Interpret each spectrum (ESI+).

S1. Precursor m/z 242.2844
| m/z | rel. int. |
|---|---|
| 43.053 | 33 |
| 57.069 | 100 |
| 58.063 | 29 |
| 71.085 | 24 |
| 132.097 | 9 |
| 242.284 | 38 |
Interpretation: Composition C16H36N+; not identified further. Class: Organonitrogen compounds. tR 5.0 min.
Peak assignments: 43.053 C3H7+; 57.069 C4H9+; 71.085 C5H11+; 242.284 C16H36N+ (precursor)

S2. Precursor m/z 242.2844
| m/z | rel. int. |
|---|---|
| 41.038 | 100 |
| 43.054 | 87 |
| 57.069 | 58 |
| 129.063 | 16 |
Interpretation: Composition C16H36N+; not identified further. Class: Organonitrogen compounds. tR 4.9 min.
Peak assignments: 41.038 C3H5+; 43.054 C3H7+; 57.069 C4H9+

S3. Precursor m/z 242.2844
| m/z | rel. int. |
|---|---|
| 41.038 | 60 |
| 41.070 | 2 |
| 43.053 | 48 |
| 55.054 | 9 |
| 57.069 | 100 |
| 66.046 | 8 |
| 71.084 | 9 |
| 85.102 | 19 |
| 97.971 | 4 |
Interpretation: Composition C16H36N+; not identified further. tR 4.8 min.
Peak assignments: 41.038 C3H5+; 43.053 C3H7+; 55.054 C4H7+; 57.069 C4H9+; 85.102 C6H13+

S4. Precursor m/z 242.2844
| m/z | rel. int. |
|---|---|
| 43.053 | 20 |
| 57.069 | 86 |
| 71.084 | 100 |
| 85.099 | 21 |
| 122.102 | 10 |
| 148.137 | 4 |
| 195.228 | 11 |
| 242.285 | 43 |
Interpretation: Composition C16H36N+; not identified further. Class: Organonitrogen compounds. tR 4.9 min.
Peak assignments: 57.069 C4H9+; 71.084 C5H11+; 242.285 C16H36N+ (precursor)

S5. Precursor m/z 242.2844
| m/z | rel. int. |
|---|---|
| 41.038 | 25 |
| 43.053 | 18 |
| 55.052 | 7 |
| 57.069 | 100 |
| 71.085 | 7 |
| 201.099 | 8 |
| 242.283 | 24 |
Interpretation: Composition C16H36N+; not identified further. tR 4.9 min.
Peak assignments: 41.038 C3H5+; 43.053 C3H7+; 57.069 C4H9+; 71.085 C5H11+; 242.283 C16H36N+ (precursor)

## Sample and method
Organism or sample type: Thapsia garganica
Preparation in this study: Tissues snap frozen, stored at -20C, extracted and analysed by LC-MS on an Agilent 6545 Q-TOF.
Study: Thapsia Chemical Defense
